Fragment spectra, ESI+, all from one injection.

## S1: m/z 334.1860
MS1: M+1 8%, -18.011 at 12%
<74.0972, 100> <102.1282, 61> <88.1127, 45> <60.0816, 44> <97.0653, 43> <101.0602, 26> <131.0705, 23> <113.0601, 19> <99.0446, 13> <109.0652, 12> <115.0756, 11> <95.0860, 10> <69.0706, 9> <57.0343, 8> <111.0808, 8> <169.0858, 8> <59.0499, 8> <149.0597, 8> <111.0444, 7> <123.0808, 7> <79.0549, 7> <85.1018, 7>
Composition C15H28NO7+; not identified further. Retention 1905 s. Energy setting: 30.
Peaks:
  57.0343 = C3H5O+
  59.0499 = C3H7O+
  69.0706 = C5H9+
  79.0549 = C6H7+
  85.1018 = C6H13+
  95.0860 = C7H11+
  97.0653 = C6H9O+
  99.0446 = C5H7O2+
  101.0602 = C5H9O2+
  109.0652 = C7H9O+
  111.0444 = C6H7O2+
  111.0808 = C7H11O+
  113.0601 = C6H9O2+
  115.0756 = C6H11O2+
  123.0808 = C8H11O+
  131.0705 = C6H11O3+
  149.0597 = C9H9O2+
  169.0858 = C9H13O3+

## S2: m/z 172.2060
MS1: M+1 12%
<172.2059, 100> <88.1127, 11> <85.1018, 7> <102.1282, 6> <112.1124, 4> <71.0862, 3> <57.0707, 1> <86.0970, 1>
C11H26N+; most likely C11H25N as [M+H]+. No structure assigned. Likely class: Organonitrogen compounds. Retention 1903 s. Energy setting: 30.
Possible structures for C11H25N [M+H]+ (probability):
  3-methyl-N-pentan-2-ylpentan-2-amine, CCCC(C)NC(C)C(C)CC, p=17%
  other, p=83%
Peaks:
  57.0707 = C4H9+
  71.0862 = C5H11+
  85.1018 = C6H13+ (loss of C5H13N)
  86.0970 = C5H12N+ (loss of C6H14)
  88.1127 = C5H14N+ (loss of C6H12)
  102.1282 = C6H16N+ (loss of C5H10)
  172.2059 = C11H26N+ precursor

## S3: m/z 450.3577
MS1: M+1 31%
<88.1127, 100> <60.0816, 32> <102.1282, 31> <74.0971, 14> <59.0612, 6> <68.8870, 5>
Level 4: C27H48NO4+. Retention 1907 s. Energy setting: 30.
Peaks:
  60.0816 = C3H10N+
  74.0971 = C4H12N+
  88.1127 = C5H14N+
  102.1282 = C6H16N+

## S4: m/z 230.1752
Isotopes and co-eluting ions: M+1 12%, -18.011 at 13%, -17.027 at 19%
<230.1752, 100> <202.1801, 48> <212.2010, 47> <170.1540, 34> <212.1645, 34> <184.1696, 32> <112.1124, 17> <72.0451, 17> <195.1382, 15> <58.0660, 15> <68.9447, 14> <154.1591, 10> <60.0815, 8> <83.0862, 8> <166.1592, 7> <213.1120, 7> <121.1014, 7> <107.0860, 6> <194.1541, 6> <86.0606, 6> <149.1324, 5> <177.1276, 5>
Composition C12H24NO3+; not identified further. Retention 1905 s. Energy setting: 30.
Peaks:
  58.0660 = C3H8N+
  60.0815 = C3H10N+
  72.0451 = C3H6NO+
  83.0862 = C6H11+
  86.0606 = C4H8NO+
  107.0860 = C8H11+
  112.1124 = C7H14N+
  121.1014 = C9H13+
  149.1324 = C11H17+ (loss of CH7NO3)
  154.1591 = C10H20N+ (loss of C2H4O3)
  166.1592 = C11H20N+ (loss of CH2O2 + H2O)
  170.1540 = C10H20NO+ (loss of C2H4O2)
  177.1276 = C12H17O+ (loss of 2 H2O + NH3)
  184.1696 = C11H22NO+ (loss of CH2O2)
  194.1541 = C12H20NO+ (loss of 2 H2O)
  195.1382 = C12H19O2+ (loss of H2O + NH3)
  202.1801 = C11H24NO2+ (loss of CO)
  212.1645 = C12H22NO2+ (loss of H2O)
  230.1752 = C12H24NO3+ precursor

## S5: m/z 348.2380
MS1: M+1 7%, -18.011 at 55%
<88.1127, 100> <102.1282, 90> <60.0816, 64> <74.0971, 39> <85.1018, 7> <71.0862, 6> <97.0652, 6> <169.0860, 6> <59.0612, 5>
Ion formula probably C17H34NO6+. Retention 1898 s. Energy setting: 30.
Peaks:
  71.0862 = C5H11+
  85.1018 = C6H13+
  97.0652 = C6H9O+
  169.0860 = C9H13O3+

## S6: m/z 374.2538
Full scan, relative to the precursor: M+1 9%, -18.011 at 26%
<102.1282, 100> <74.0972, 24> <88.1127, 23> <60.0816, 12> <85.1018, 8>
Ion formula probably C19H36NO6+. Retention 1903 s. Energy setting: 30.
Peaks:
  60.0816 = C3H10N+
  74.0972 = C4H12N+
  85.1018 = C6H13+
  88.1127 = C5H14N+
  102.1282 = C6H16N+

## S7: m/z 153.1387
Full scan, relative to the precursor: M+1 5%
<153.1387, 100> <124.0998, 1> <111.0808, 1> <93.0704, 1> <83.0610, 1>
Composition C9H17N2+; not identified further. Retention 1909 s. Energy setting: 30.
Peaks:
  83.0610 = C4H7N2+ (loss of C5H10)
  93.0704 = C7H9+ (loss of C2H8N2)
  153.1387 = C9H17N2+ precursor

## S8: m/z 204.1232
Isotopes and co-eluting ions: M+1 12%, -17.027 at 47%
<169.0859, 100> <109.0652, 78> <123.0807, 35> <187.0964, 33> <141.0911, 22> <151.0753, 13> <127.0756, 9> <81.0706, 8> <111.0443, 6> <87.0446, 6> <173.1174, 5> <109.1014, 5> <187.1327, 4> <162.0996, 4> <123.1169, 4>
Composition C9H18NO4+; not identified further. Retention 1898 s. Energy setting: 30.
Peaks:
  81.0706 = C6H9+
  87.0446 = C4H7O2+
  109.0652 = C7H9O+ (loss of C2H9NO3)
  109.1014 = C8H13+ (loss of CH5NO4)
  111.0443 = C6H7O2+ (loss of C3H11NO2)
  123.0807 = C8H11O+ (loss of CH7NO3)
  127.0756 = C7H11O2+ (loss of C2H7NO2)
  141.0911 = C8H13O2+ (loss of CH5NO2)
  151.0753 = C9H11O2+ (loss of 2 H2O + NH3)
  169.0859 = C9H13O3+ (loss of H2O + NH3)
  187.0964 = C9H15O4+ (loss of NH3)

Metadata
Organism or sample type: Homo sapiens
Acquired on: Thermo Q Exactive Orbitrap
Preparation in this study: Cells scraped, lipids extracted with methanol/MTBE/water, upper phase dried; reversed-phase C18 LC on Thermo Q Exactive Orbitrap with positive/negative polarity switching.
Strain: MiaPaCa-2
Material: pancreatic cancer cells
Extract: methanol/MTBE/water lipid extraction (upper MTBE phase)
Sample: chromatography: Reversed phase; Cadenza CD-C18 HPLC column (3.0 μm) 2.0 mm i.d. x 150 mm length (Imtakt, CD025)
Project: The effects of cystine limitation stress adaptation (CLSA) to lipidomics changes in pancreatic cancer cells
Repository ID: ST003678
